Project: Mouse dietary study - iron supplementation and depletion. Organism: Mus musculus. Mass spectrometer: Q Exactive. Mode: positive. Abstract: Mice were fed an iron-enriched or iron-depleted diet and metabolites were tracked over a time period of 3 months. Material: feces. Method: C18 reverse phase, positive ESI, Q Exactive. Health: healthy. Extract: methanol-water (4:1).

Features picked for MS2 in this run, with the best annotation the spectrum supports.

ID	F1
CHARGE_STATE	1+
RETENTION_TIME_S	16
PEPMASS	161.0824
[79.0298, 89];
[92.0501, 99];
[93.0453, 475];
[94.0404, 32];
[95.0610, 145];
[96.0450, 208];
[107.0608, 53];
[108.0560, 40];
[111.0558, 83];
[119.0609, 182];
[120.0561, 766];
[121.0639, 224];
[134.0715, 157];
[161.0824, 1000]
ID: The ion is C8H9N4+. Confidence 1.00.
Annotated peaks: m/z 79.0298 C4H3N2+ | m/z 92.0501 C6H6N+ | m/z 93.0453 C5H5N2+ | m/z 94.0404 C4H4N3+ | m/z 95.0610 C5H7N2+ | m/z 107.0608 C6H7N2+ | m/z 108.0560 C5H6N3+ | m/z 119.0609 C7H7N2+ | m/z 120.0561 C6H6N3+ | m/z 121.0639 C6H7N3+• | m/z 134.0715 C7H8N3+ | m/z 161.0824 C8H9N4+ precursor

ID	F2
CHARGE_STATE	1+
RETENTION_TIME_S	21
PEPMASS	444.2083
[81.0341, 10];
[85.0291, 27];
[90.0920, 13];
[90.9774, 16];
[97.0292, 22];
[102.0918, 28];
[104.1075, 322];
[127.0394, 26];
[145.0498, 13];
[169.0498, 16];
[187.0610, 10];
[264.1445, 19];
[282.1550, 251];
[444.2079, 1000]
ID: The ion is C17H34NO12+. Confidence 0.97.
Annotated peaks: m/z 85.0291 C4H5O2+ | m/z 90.0920 C4H12NO+ | m/z 97.0292 C5H5O2+ | m/z 102.0918 C5H12NO+ | m/z 104.1075 C5H14NO+ | m/z 127.0394 C6H7O3+ | m/z 145.0498 C6H9O4+ | m/z 169.0498 C8H9O4+ | m/z 264.1445 C11H22NO6+ | m/z 282.1550 C11H24NO7+ | m/z 444.2079 C17H34NO12+ precursor
Candidates for C17H34NO12 [M]+, with the chance of each: C[N+](C)(C)CCOOCC1OC(OC2(CO)OC(CO)C(O)C2O)C(O)C(O)C1O: 0.11 | not listed: 0.89

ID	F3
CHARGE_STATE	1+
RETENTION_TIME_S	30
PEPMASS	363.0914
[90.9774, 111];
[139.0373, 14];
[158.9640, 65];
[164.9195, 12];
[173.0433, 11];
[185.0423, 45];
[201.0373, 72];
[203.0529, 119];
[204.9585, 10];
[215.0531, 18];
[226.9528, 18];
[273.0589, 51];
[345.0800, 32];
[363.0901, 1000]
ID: Likely formula C12H20O11 ([M+Na]+, ion C12H20NaO11+). Confidence 0.96.
Annotated peaks: m/z 139.0373 C5H8NaO3+ | m/z 173.0433 C5H10NaO5+ | m/z 185.0423 C6H10NaO5+ | m/z 201.0373 C6H10NaO6+ | m/z 203.0529 C6H12NaO6+ | m/z 215.0531 C7H12NaO6+ | m/z 273.0589 C9H14NaO8+ | m/z 345.0800 C12H18NaO10+ | m/z 363.0901 C12H20NaO11+ precursor

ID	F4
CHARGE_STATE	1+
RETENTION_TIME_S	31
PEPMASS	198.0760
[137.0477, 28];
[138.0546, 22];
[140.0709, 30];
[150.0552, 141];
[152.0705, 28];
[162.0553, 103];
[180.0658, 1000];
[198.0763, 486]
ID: Likely formula C9H11NO4 ([M+H]+, ion C9H12NO4+). Confidence 0.87.
Annotated peaks: m/z 150.0552 C8H8NO2+ | m/z 162.0553 C9H8NO2+ | m/z 180.0658 C9H10NO3+ | m/z 198.0763 C9H12NO4+ precursor
Candidates for C9H11NO4 [M+H]+, with the chance of each: 3-hydroxy-2-(4-hydroxyanilino)propanoic acid, O=C(O)C(CO)Nc1ccc(O)cc1: 0.22 | O=C(O)c1ccc(O)c(NCCO)c1 (in silico): 0.11 | not listed: 0.67

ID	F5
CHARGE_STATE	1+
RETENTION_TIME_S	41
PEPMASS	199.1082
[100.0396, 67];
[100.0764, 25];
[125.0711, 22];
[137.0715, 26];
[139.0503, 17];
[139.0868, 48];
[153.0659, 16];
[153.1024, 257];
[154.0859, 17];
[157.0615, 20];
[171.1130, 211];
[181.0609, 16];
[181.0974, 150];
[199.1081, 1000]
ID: The ion is C9H15N2O3+. Likely class: Carboxylic acids and derivatives. Confidence 0.99.
Annotated peaks: m/z 100.0396 C4H6NO2+ | m/z 100.0764 C5H10NO+ | m/z 125.0711 C6H9N2O+ | m/z 137.0715 C7H9N2O+ | m/z 139.0503 C6H7N2O2+ | m/z 139.0868 C7H11N2O+ | m/z 153.0659 C7H9N2O2+ | m/z 153.1024 C8H13N2O+ | m/z 154.0859 C8H12NO2+ | m/z 157.0615 C6H9N2O3+ | m/z 171.1130 C8H15N2O2+ | m/z 181.0974 C9H13N2O2+ | m/z 199.1081 C9H15N2O3+ precursor

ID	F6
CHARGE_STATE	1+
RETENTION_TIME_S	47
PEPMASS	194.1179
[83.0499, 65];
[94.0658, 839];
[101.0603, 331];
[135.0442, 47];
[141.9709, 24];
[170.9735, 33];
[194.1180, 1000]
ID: The ion is C11H16NO2+. Confidence 0.99.
Annotated peaks: m/z 83.0499 C5H7O+ | m/z 94.0658 C6H8N+ | m/z 101.0603 C5H9O2+ | m/z 135.0442 C8H7O2+ | m/z 194.1180 C11H16NO2+ precursor
Candidates for C11H16NO2 [M]+, with the chance of each: 5-(2-methylpyridin-1-ium-1-yl)pentanoic acid, Cc1cccc[n+]1CCCCC(=O)O: 0.30 | 5-(4-methylpyridin-1-ium-1-yl)pentanoic acid, Cc1cc[n+](CCCCC(=O)O)cc1: 0.22 | Cc1ccc[n+](CCCCC(=O)O)c1 (in silico): 0.04 | not listed: 0.44

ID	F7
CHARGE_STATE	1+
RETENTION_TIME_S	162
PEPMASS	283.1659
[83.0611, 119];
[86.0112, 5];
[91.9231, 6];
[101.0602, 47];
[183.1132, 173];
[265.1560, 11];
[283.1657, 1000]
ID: Best ion formula, uncertain: C14H23N2O4+. Confidence 0.62.
Annotated peaks: m/z 83.0611 C4H7N2+ | m/z 101.0602 C5H9O2+ | m/z 183.1132 C9H15N2O2+ | m/z 265.1560 C14H21N2O3+ | m/z 283.1657 C14H23N2O4+ precursor
Candidates for C14H23N2O4 [M]+, with the chance of each: Cc1n(CCCCC(=O)O)cc[n+]1CCCCC(=O)O (in silico): 0.16 | not listed: 0.84

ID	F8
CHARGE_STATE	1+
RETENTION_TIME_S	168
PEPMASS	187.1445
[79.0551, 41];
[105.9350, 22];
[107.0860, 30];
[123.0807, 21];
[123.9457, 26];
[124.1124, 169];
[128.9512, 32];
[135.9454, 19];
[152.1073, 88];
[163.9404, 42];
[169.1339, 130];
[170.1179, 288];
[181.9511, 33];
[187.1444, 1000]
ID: Likely formula C9H18N2O2 ([M+H]+, ion C9H19N2O2+). Confidence 0.80.
Annotated peaks: m/z 79.0551 C6H7+ | m/z 107.0860 C8H11+ | m/z 123.0807 C8H11O+ | m/z 124.1124 C8H14N+ | m/z 152.1073 C9H14NO+ | m/z 169.1339 C9H17N2O+ | m/z 170.1179 C9H16NO2+ | m/z 187.1444 C9H19N2O2+ precursor

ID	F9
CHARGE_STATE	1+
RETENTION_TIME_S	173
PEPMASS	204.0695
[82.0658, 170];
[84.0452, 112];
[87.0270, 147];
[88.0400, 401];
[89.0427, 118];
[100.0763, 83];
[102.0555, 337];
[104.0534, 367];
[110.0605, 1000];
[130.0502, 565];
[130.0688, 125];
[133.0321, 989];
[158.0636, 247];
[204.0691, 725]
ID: Best ion formula, uncertain: C8H14NO3S+. Likely class: Carboxylic acids and derivatives. Confidence 0.74.
Annotated peaks: m/z 82.0658 C5H8N+ | m/z 84.0452 C4H6NO+ | m/z 87.0270 C4H7S+ | m/z 88.0400 C3H6NO2+ | m/z 100.0763 C5H10NO+ | m/z 102.0555 C4H8NO2+ | m/z 104.0534 C4H10NS+ | m/z 110.0605 C6H8NO+ | m/z 130.0502 C5H8NO3+ | m/z 130.0688 C6H12NS+ | m/z 133.0321 C5H9O2S+ | m/z 158.0636 C7H12NOS+ | m/z 204.0691 C8H14NO3S+ precursor

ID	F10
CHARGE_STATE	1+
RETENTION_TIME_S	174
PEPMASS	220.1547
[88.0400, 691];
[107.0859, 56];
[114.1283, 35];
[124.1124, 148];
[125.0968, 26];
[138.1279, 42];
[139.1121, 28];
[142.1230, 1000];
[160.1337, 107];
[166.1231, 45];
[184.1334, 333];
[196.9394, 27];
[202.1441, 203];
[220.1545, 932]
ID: The ion is C10H22NO4+. Confidence 1.00.
Annotated peaks: m/z 88.0400 C3H6NO2+ | m/z 107.0859 C8H11+ | m/z 124.1124 C8H14N+ | m/z 138.1279 C9H16N+ | m/z 142.1230 C8H16NO+ | m/z 160.1337 C8H18NO2+ | m/z 166.1231 C10H16NO+ | m/z 184.1334 C10H18NO2+ | m/z 202.1441 C10H20NO3+ | m/z 220.1545 C10H22NO4+ precursor

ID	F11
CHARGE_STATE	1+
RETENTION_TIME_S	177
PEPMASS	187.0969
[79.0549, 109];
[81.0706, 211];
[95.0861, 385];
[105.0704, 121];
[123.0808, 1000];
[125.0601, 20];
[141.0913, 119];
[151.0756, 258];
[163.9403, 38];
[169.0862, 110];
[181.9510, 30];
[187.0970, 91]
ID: The ion is C9H15O4+. Confidence 1.00.
Annotated peaks: m/z 79.0549 C6H7+ | m/z 81.0706 C6H9+ | m/z 95.0861 C7H11+ | m/z 105.0704 C8H9+ | m/z 123.0808 C8H11O+ | m/z 141.0913 C8H13O2+ | m/z 151.0756 C9H11O2+ | m/z 169.0862 C9H13O3+ | m/z 187.0970 C9H15O4+ precursor

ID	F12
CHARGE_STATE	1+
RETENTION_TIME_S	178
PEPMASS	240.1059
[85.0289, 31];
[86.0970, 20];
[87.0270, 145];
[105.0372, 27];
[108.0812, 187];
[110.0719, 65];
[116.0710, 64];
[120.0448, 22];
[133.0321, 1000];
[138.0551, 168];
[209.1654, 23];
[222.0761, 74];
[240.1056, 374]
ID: Likely formula C12H17NO2S ([M+H]+, ion C12H18NO2S+). Likely class: Carboxylic acids and derivatives. Confidence 0.92.
Annotated peaks: m/z 87.0270 C4H7S+ | m/z 108.0812 C7H10N+ | m/z 116.0710 C5H10NO2+ | m/z 133.0321 C5H9O2S+ | m/z 138.0551 C7H8NO2+ | m/z 240.1056 C12H18NO2S+ precursor

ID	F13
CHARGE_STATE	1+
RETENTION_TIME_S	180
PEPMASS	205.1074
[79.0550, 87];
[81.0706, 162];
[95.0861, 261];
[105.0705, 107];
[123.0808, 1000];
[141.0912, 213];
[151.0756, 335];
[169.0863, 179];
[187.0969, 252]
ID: Likely formula C9H16O5 ([M+H]+, ion C9H17O5+). Confidence 0.99.
Annotated peaks: m/z 79.0550 C6H7+ | m/z 81.0706 C6H9+ | m/z 95.0861 C7H11+ | m/z 105.0705 C8H9+ | m/z 123.0808 C8H11O+ | m/z 141.0912 C8H13O2+ | m/z 151.0756 C9H11O2+ | m/z 169.0863 C9H13O3+ | m/z 187.0969 C9H15O4+
Candidates for C9H16O5 [M+H]+, with the chance of each: 4-hydroxynonanedioic acid, O=C(O)CCCCC(O)CCC(=O)O: 0.15 | 3-hydroxynonanedioic acid, O=C(O)CCCCCC(O)CC(=O)O (in silico): 0.08 | 2-hydroxynonanedioic acid, O=C(O)CCCCCCC(O)C(=O)O: 0.07 | not listed: 0.70

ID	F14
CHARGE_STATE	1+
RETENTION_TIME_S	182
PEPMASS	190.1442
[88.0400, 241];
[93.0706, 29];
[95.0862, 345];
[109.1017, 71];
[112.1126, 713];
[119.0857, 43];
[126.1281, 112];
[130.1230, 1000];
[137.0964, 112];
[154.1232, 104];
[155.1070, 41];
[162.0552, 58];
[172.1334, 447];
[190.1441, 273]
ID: Likely formula C9H19NO3 ([M+H]+, ion C9H20NO3+). Likely class: Carboxylic acids and derivatives. Confidence 0.99.
Annotated peaks: m/z 88.0400 C3H6NO2+ | m/z 95.0862 C7H11+ | m/z 109.1017 C8H13+ | m/z 112.1126 C7H14N+ | m/z 119.0857 C9H11+ | m/z 126.1281 C8H16N+ | m/z 130.1230 C7H16NO+ | m/z 137.0964 C9H13O+ | m/z 154.1232 C9H16NO+ | m/z 155.1070 C9H15O2+ | m/z 172.1334 C9H18NO2+ | m/z 190.1441 C9H20NO3+ precursor
Candidates for C9H19NO3 [M+H]+, with the chance of each: CCCCCC(O)C(N)CC(=O)O (in silico): 0.19 | CCCCC(O)CC(N)CC(=O)O (in silico): 0.03 | not listed: 0.78

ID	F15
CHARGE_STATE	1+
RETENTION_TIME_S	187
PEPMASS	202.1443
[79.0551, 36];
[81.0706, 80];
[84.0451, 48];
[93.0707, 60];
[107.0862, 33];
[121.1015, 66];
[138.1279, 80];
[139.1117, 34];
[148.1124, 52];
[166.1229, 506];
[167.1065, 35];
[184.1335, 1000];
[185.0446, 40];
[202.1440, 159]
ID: Likely formula C10H19NO3 ([M+H]+, ion C10H20NO3+). Confidence 0.81.
Annotated peaks: m/z 81.0706 C6H9+ | m/z 84.0451 C4H6NO+ | m/z 93.0707 C7H9+ | m/z 121.1015 C9H13+ | m/z 138.1279 C9H16N+ | m/z 148.1124 C10H14N+ | m/z 166.1229 C10H16NO+ | m/z 184.1335 C10H18NO2+ | m/z 202.1440 C10H20NO3+ precursor
Candidates for C10H19NO3 [M+H]+, with the chance of each: 10-amino-9-oxodecanoic acid, NCC(=O)CCCCCCCC(=O)O: 0.10 | not listed: 0.90

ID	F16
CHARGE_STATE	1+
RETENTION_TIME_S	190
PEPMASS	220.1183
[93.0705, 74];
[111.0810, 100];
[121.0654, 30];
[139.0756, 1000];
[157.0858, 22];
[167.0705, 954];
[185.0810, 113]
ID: The ion is C9H18NO5+. Confidence 1.00.
Annotated peaks: m/z 93.0705 C7H9+ | m/z 111.0810 C7H11O+ | m/z 139.0756 C8H11O2+ | m/z 167.0705 C9H11O3+ | m/z 185.0810 C9H13O4+

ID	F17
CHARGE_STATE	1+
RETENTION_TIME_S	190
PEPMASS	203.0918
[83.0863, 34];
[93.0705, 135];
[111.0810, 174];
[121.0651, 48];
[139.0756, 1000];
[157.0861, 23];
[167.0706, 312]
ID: Likely formula C9H14O5 ([M+H]+, ion C9H15O5+). Confidence 0.90.
Annotated peaks: m/z 93.0705 C7H9+ | m/z 111.0810 C7H11O+ | m/z 121.0651 C8H9O+ | m/z 139.0756 C8H11O2+ | m/z 167.0706 C9H11O3+

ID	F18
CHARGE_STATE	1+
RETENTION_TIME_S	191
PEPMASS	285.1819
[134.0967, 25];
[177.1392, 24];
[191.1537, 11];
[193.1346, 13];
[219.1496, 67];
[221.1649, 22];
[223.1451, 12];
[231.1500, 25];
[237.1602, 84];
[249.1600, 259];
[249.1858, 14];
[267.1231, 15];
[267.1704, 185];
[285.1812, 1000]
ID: Likely formula C14H24N2O4 ([M+H]+, ion C14H25N2O4+). Confidence 0.91.
Annotated peaks: m/z 134.0967 C9H12N+ | m/z 177.1392 C11H17N2+ | m/z 193.1346 C11H17N2O+ | m/z 219.1496 C13H19N2O+ | m/z 221.1649 C13H21N2O+ | m/z 223.1451 C12H19N2O2+ | m/z 231.1500 C14H19N2O+ | m/z 237.1602 C13H21N2O2+ | m/z 249.1600 C14H21N2O2+ | m/z 267.1704 C14H23N2O3+ | m/z 285.1812 C14H25N2O4+ precursor
Candidates for C14H24N2O4 [M+H]+, with the chance of each: CC(C)(C)CCc1cn2c(n1)C(O)C(O)C(O)C2CO: 0.16 | CCCCCCc1cnc(C(O)C(O)C(O)CO)cn1 (in silico): 0.03 | not listed: 0.81

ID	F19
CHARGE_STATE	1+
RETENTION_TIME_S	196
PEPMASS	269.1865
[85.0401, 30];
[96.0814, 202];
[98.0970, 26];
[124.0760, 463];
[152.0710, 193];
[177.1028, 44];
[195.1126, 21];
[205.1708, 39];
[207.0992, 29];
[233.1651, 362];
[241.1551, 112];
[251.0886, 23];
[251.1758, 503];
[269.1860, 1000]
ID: Best ion formula, uncertain: C14H25N2O3+. Confidence 0.67.
Annotated peaks: m/z 85.0401 C3H5N2O+ | m/z 96.0814 C6H10N+ | m/z 98.0970 C6H12N+ | m/z 124.0760 C7H10NO+ | m/z 152.0710 C8H10NO2+ | m/z 195.1126 C10H15N2O2+ | m/z 205.1708 C13H21N2+ | m/z 233.1651 C14H21N2O+ | m/z 241.1551 C12H21N2O3+ | m/z 251.1758 C14H23N2O2+ | m/z 269.1860 C14H25N2O3+ precursor

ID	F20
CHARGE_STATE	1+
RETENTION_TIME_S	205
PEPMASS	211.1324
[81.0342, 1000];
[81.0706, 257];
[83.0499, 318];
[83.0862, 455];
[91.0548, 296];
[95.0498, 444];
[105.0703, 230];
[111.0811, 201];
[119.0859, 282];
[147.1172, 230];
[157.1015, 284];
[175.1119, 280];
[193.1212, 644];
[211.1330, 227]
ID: The ion is C12H19O3+. Confidence 1.00.
Annotated peaks: m/z 81.0342 C5H5O+ | m/z 81.0706 C6H9+ | m/z 83.0499 C5H7O+ | m/z 83.0862 C6H11+ | m/z 91.0548 C7H7+ | m/z 95.0498 C6H7O+ | m/z 105.0703 C8H9+ | m/z 111.0811 C7H11O+ | m/z 119.0859 C9H11+ | m/z 147.1172 C11H15+ | m/z 157.1015 C12H13+ | m/z 175.1119 C12H15O+ | m/z 211.1330 C12H19O3+ precursor
Candidates for C12H18O3 [M+H]+, with the chance of each: 2-furan-octanoic acid, O=C(O)CCCCCCCc1ccco1: 0.45 | not listed: 0.55

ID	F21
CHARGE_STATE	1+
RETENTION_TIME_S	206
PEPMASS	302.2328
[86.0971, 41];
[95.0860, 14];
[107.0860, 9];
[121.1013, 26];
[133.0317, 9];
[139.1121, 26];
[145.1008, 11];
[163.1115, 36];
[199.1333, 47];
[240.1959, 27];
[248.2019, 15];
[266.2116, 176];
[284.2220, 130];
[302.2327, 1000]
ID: Likely formula C16H31NO4 ([M+H]+, ion C16H32NO4+). Confidence 0.92.
Annotated peaks: m/z 86.0971 C5H12N+ | m/z 95.0860 C7H11+ | m/z 107.0860 C8H11+ | m/z 121.1013 C9H13+ | m/z 139.1121 C9H15O+ | m/z 145.1008 C11H13+ | m/z 163.1115 C11H15O+ | m/z 199.1333 C11H19O3+ | m/z 240.1959 C14H26NO2+ | m/z 248.2019 C16H26NO+ | m/z 266.2116 C16H28NO2+ | m/z 284.2220 C16H30NO3+ | m/z 302.2327 C16H32NO4+ precursor

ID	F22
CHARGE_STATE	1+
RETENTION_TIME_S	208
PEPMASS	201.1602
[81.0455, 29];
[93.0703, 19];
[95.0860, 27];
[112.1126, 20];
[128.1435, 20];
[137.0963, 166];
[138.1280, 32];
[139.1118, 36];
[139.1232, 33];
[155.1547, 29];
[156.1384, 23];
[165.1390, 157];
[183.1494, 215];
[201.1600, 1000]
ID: The ion is C10H21N2O2+. Confidence 0.92.
Annotated peaks: m/z 81.0455 C4H5N2+ | m/z 93.0703 C7H9+ | m/z 95.0860 C7H11+ | m/z 112.1126 C7H14N+ | m/z 128.1435 C8H18N+ | m/z 137.0963 C9H13O+ | m/z 138.1280 C9H16N+ | m/z 139.1118 C9H15O+ | m/z 139.1232 C8H15N2+ | m/z 155.1547 C9H19N2+ | m/z 156.1384 C9H18NO+ | m/z 165.1390 C10H17N2+ | m/z 183.1494 C10H19N2O+ | m/z 201.1600 C10H21N2O2+ precursor

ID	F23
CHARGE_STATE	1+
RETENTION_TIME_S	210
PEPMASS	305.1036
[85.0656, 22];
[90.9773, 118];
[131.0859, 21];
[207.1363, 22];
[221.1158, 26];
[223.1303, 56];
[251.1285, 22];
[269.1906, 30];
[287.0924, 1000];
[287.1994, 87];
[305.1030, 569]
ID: Likely formula C11H22O6S ([M+Na]+, ion C11H22NaO6S+). Confidence 0.96.
Annotated peaks: m/z 223.1303 C11H20NaO3+ | m/z 287.0924 C11H20NaO5S+ | m/z 305.1030 C11H22NaO6S+ precursor

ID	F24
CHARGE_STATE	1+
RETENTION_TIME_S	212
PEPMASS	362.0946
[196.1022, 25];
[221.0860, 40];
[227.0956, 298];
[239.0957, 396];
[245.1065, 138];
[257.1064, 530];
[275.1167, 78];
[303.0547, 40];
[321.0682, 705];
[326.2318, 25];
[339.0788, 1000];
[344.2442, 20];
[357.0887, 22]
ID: No annotation.

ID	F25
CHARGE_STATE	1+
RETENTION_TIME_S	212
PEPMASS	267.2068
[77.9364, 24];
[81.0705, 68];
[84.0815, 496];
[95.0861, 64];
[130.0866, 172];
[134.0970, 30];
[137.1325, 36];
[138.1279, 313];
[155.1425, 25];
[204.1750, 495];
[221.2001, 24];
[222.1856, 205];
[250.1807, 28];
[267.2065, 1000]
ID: The ion is C15H27N2O2+. Confidence 0.99.
Annotated peaks: m/z 81.0705 C6H9+ | m/z 84.0815 C5H10N+ | m/z 95.0861 C7H11+ | m/z 130.0866 C6H12NO2+ | m/z 134.0970 C9H12N+ | m/z 137.1325 C10H17+ | m/z 138.1279 C9H16N+ | m/z 204.1750 C14H22N+ | m/z 222.1856 C14H24NO+ | m/z 250.1807 C15H24NO2+ | m/z 267.2065 C15H27N2O2+ precursor

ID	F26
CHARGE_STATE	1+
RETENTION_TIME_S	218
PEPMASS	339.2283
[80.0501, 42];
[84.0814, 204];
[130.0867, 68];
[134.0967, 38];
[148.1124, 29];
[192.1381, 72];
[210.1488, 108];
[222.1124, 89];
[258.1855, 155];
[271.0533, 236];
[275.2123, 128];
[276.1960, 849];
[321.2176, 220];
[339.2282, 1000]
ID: The ion is C18H31N2O4+. Confidence 0.99.
Annotated peaks: m/z 80.0501 C5H6N+ | m/z 84.0814 C5H10N+ | m/z 130.0867 C6H12NO2+ | m/z 134.0967 C9H12N+ | m/z 192.1381 C12H18NO+ | m/z 210.1488 C12H20NO2+ | m/z 222.1124 C12H16NO3+ | m/z 258.1855 C17H24NO+ | m/z 275.2123 C17H27N2O+ | m/z 276.1960 C17H26NO2+ | m/z 321.2176 C18H29N2O3+ | m/z 339.2282 C18H31N2O4+ precursor

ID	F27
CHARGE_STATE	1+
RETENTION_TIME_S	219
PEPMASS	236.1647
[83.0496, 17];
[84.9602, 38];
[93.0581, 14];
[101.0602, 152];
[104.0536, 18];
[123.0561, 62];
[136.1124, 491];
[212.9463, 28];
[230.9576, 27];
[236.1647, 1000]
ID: The ion is C14H22NO2+. Confidence 1.00.
Annotated peaks: m/z 101.0602 C5H9O2+ | m/z 136.1124 C9H14N+ | m/z 236.1647 C14H22NO2+ precursor

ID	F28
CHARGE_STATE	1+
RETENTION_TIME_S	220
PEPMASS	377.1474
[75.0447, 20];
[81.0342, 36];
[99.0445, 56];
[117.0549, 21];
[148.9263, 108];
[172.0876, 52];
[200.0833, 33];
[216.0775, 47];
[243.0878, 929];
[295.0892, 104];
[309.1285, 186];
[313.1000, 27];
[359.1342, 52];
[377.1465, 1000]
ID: Formula C17H20N4O6, ion [M+H]+. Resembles Riboflavin (c12nc(=O)[nH]c(=O)c-1nc1cc(C)c(C)cc1n2CC(O)C(O)C(O)CO) but not peak for peak; possibly an isomer.
Annotated peaks: m/z 75.0447 C3H7O2+ | m/z 81.0342 C5H5O+ | m/z 99.0445 C5H7O2+ | m/z 117.0549 C5H9O3+ | m/z 172.0876 C10H10N3+ | m/z 200.0833 C11H10N3O+ | m/z 216.0775 C11H10N3O2+ | m/z 377.1465 C17H21N4O6+ precursor

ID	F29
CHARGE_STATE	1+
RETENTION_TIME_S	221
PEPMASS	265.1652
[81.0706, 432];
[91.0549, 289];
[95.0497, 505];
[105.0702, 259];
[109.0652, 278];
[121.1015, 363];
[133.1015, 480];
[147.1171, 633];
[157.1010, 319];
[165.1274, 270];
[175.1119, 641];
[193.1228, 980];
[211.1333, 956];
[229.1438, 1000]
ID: Likely formula C12H24O6 ([M+H]+, ion C12H25O6+). Confidence 0.99.
Annotated peaks: m/z 81.0706 C6H9+ | m/z 91.0549 C7H7+ | m/z 95.0497 C6H7O+ | m/z 105.0702 C8H9+ | m/z 109.0652 C7H9O+ | m/z 121.1015 C9H13+ | m/z 133.1015 C10H13+ | m/z 147.1171 C11H15+ | m/z 165.1274 C11H17O+ | m/z 175.1119 C12H15O+ | m/z 193.1228 C12H17O2+ | m/z 211.1333 C12H19O3+ | m/z 229.1438 C12H21O4+
Candidates for C12H24O6 [M+H]+, with the chance of each: O=C(O)CCCCCCCC(O)C(O)C(O)CO (in silico): 0.12 | not listed: 0.88

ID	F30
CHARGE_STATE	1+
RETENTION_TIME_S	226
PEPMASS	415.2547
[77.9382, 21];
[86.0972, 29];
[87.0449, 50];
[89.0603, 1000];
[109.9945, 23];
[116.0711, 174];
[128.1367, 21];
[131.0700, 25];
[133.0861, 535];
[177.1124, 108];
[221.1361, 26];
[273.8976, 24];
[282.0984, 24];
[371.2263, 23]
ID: The ion is C18H39O10+. Likely class: Organooxygen compounds. Confidence 1.00.
Annotated peaks: m/z 87.0449 C4H7O2+ | m/z 89.0603 C4H9O2+ | m/z 133.0861 C6H13O3+ | m/z 177.1124 C8H17O4+

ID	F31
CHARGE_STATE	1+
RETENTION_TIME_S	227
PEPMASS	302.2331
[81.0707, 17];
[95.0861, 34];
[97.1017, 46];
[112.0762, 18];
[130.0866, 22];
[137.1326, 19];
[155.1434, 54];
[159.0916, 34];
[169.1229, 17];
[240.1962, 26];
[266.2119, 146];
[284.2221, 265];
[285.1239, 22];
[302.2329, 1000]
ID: Likely formula C16H31NO4 ([M+H]+, ion C16H32NO4+). Confidence 0.81.
Annotated peaks: m/z 81.0707 C6H9+ | m/z 95.0861 C7H11+ | m/z 97.1017 C7H13+ | m/z 112.0762 C6H10NO+ | m/z 130.0866 C6H12NO2+ | m/z 137.1326 C10H17+ | m/z 155.1434 C10H19O+ | m/z 169.1229 C10H17O2+ | m/z 240.1962 C14H26NO2+ | m/z 266.2119 C16H28NO2+ | m/z 284.2221 C16H30NO3+ | m/z 302.2329 C16H32NO4+ precursor

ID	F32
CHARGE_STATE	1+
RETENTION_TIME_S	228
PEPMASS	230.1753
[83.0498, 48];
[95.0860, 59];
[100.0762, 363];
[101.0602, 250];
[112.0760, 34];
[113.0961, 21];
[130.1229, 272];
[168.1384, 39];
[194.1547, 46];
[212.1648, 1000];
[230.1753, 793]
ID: The ion is C12H24NO3+. Confidence 1.00.
Annotated peaks: m/z 83.0498 C5H7O+ | m/z 95.0860 C7H11+ | m/z 100.0762 C5H10NO+ | m/z 101.0602 C5H9O2+ | m/z 130.1229 C7H16NO+ | m/z 194.1547 C12H20NO+ | m/z 212.1648 C12H22NO2+ | m/z 230.1753 C12H24NO3+ precursor

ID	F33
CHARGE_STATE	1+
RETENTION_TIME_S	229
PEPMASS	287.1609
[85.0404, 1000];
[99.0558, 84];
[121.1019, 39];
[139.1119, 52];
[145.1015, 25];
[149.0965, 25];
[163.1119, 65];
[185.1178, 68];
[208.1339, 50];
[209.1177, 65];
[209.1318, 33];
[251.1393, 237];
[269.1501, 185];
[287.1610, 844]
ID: Best ion formula, uncertain: C13H23N2O5+. Confidence 0.72.
Annotated peaks: m/z 85.0404 C3H5N2O+ | m/z 99.0558 C4H7N2O+ | m/z 139.1119 C9H15O+ | m/z 163.1119 C11H15O+ | m/z 185.1178 C10H17O3+ | m/z 208.1339 C12H18NO2+ | m/z 209.1177 C12H17O3+ | m/z 251.1393 C13H19N2O3+ | m/z 269.1501 C13H21N2O4+ | m/z 287.1610 C13H23N2O5+ precursor
